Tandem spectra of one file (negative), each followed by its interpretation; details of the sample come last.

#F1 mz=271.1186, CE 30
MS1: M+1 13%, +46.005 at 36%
[271.119,100] = C13H19O6- precursor;
[87.008,40] = C3H3O3-;
[183.103,39] = C10H15O3- (C3H4O3 lost);
[59.014,32] = C2H3O2-;
[81.901,25]
Interpretation: Composition C13H19O6-; not identified further. (p = 0.96). RT = 8.2 min

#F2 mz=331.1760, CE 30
[59.014,100] = C2H3O2-;
[331.179,18] = C16H27O7- precursor;
[271.119,14] = C13H19O6- (C3H8O lost);
[87.009,9] = C3H3O3-
Interpretation: Composition C16H27O7-; not identified further. (p = 0.98). RT = 8.2 min

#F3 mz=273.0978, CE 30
[59.014,100] = C2H3O2-;
[213.077,74] = C10H13O5- (C2H4O2 lost);
[87.009,55] = C3H3O3-;
[273.098,44] = C12H17O7- precursor;
[113.061,25] = C6H9O2-;
[127.040,22] = C6H7O3-;
[97.066,19] = C6H9O-;
[169.087,17] = C9H13O3-;
[144.940,16];
[57.968,16];
[195.238,15];
[54.050,15]
Interpretation: Composition C12H17O7-; not identified further. (p = 0.99). RT = 8.2 min

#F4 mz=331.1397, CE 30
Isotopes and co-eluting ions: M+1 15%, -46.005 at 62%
[59.014,100] = C2H3O2-;
[87.009,18] = C3H3O3-;
[271.119,18] = C13H19O6- (C2H4O2 lost);
[180.888,11];
[259.891,10];
[291.713,9]
Interpretation: Composition C15H23O8-; not identified further. (p = 0.99). RT = 8.3 min

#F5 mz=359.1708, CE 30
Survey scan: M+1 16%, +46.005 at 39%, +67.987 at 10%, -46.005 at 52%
[59.014,100] = C2H3O2-;
[87.009,23] = C3H3O3-;
[57.034,20] = C3H5O-;
[85.101,15] = C6H13-
Interpretation: Composition C17H27O8-; not identified further. (p = 0.99). RT = 8.3 min

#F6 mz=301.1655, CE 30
[59.014,100] = C2H3O2-;
[87.009,30] = C3H3O3-;
[178.908,26];
[97.066,24] = C6H9O-
Interpretation: Composition C15H25O6-; not identified further. (p = 0.99). RT = 8.3 min

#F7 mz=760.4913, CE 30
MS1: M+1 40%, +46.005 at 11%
[303.233,100] = C20H31O2-;
[277.217,90] = C18H29O2-;
[305.250,13];
[760.500,13] = C43H71NO8P- precursor;
[140.012,10] = C2H7NO4P-;
[275.203,8];
[304.237,5];
[118.057,5]
Interpretation: PE 18:3_20:4, C43H72NO8P, [M-H]-; phosphatidylethanolamine by its class-specific fragments. RT = 8.3 min

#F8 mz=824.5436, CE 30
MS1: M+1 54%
[301.217,100] = C20H29O2-;
[241.217,63] = C15H29O2-;
[750.508,40] = C42H73NO8P- (C3H6O2 lost);
[275.202,32] = C18H27O2-;
[257.227,19] = C19H29-;
[267.233,16] = C17H31O2-;
[303.233,15] = C20H31O2-;
[466.293,12] = C22H45NO7P-;
[168.043,7] = C4H11NO4P-;
[302.221,7];
[224.069,6] = C7H15NO5P-;
[239.202,6] = C15H27O2-;
[751.511,4];
[277.219,4];
[492.309,3];
[203.181,3];
[242.221,2];
[279.235,2]
Interpretation: [M+CH3COO]- of PC 15:0_20:5, C43H76NO8P (rule-based lipid annotation). Chain lengths come from the fragments; sn-positions and double-bond positions are open. RT = 8.2 min

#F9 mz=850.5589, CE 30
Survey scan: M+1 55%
[267.233,100] = C17H31O2-;
[301.217,91] = C20H29O2-;
[776.524,29] = C44H75NO8P- (C3H6O2 lost);
[257.227,15] = C19H29-;
[492.309,9] = C24H47NO7P-;
[302.221,8];
[168.043,7] = C4H11NO4P-;
[303.233,7] = C20H31O2-;
[268.237,7];
[265.217,7] = C17H29O2-;
[777.526,6];
[224.069,5] = C7H15NO5P-;
[526.293,3];
[203.181,3];
[279.232,2]
Interpretation: phosphatidylcholine; PC 17:1_20:5; C45H78NO8P; [M+CH3COO]-. RT = 8.2 min

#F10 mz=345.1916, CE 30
[59.014,100] = C2H3O2-;
[87.008,31] = C3H3O3-;
[99.005,18];
[113.061,17] = C6H9O2-;
[55.960,17];
[62.961,17]
Interpretation: Composition C17H29O7-; not identified further. (p = 0.97). RT = 8.2 min

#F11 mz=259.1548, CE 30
[87.009,100] = C3H3O3-;
[59.014,63] = C2H3O2-;
[259.155,34] = C13H23O5- precursor;
[57.035,22] = C3H5O-;
[99.045,18] = C5H7O2-;
[119.047,14];
[111.081,13] = C7H11O-;
[94.983,12]
Interpretation: Composition C13H23O5-; not identified further. (p = 1.00). RT = 8.2 min

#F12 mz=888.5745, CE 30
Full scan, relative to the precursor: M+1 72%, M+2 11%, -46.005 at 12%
[305.248,100] = C20H33O2-;
[303.232,80] = C20H31O2-;
[814.534,25];
[301.218,21] = C20H29O2-;
[168.044,9] = C4H11NO4P-;
[306.253,8];
[815.536,6];
[303.274,6];
[528.315,5];
[224.070,5];
[96.960,5];
[329.251,5];
[314.384,4]
Interpretation: Composition C50H83NO10P-; not identified further. (p = 1.00). RT = 8.3 min

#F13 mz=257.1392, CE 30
[257.140,100] = C13H21O5- precursor;
[87.009,67] = C3H3O3-;
[59.014,34] = C2H3O2-;
[85.030,32] = C4H5O2-;
[153.093,31] = C9H13O2-;
[213.113,29] = C11H17O4- (C2H4O lost);
[189.810,26]
Interpretation: Composition C13H21O5-; not identified further. (p = 0.96). RT = 8.2 min

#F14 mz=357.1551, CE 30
[59.014,100] = C2H3O2-;
[143.072,39] = C7H11O3-;
[87.008,38] = C3H3O3-;
[297.240,33];
[320.899,26];
[73.029,25] = C3H5O2-;
[271.900,24]
Interpretation: Composition C17H25O8-; not identified further. (p = 0.98). RT = 8.3 min

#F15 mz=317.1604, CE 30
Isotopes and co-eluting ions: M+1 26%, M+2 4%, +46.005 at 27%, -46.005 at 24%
[59.014,100] = C2H3O2-;
[99.045,68] = C5H7O2-;
[113.061,31] = C6H9O2-;
[87.009,30] = C3H3O3-;
[57.035,28] = C3H5O-;
[184.913,20];
[248.863,19];
[143.072,18]
Interpretation: Composition C15H25O7-; not identified further. (p = 0.92). RT = 8.2 min

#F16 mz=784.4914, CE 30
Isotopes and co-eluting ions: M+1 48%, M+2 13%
[303.233,100] = C20H31O2-;
[301.217,69] = C20H29O2-;
[257.229,16];
[259.242,10];
[196.039,9] = C5H11NO5P-;
[140.012,8] = C2H7NO4P-;
[304.237,7];
[627.715,6];
[113.967,5]
Interpretation: [M-H]- of PE 20:4_20:5, C45H72NO8P (rule-based lipid annotation). RT = 8.2 min

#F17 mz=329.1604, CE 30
[59.014,100] = C2H3O2-;
[329.162,52] = C16H25O7- precursor;
[143.071,28] = C7H11O3-;
[113.061,20] = C6H9O2-;
[123.123,17]
Interpretation: Composition C16H25O7-; not identified further. (p = 0.96). RT = 8.2 min

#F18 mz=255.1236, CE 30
[87.009,100] = C3H3O3-;
[59.014,73] = C2H3O2-;
[123.081,71] = C8H11O-
Interpretation: Composition C13H19O5-; not identified further. (p = 0.99). RT = 8.3 min

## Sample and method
Organism: Caenorhabditis elegans
MS platform: Thermo Orbitrap ID-X Tribrid
Preparation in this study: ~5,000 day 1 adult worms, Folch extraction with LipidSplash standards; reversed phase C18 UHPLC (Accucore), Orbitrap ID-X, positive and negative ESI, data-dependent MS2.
Medium: NGM plates with OP50, 51 mM NaCl
Method: negative mode lipidomics, C18
Time: day 1 adult
Material: whole worms (day 1 adults)
Genotype: wild type
Project: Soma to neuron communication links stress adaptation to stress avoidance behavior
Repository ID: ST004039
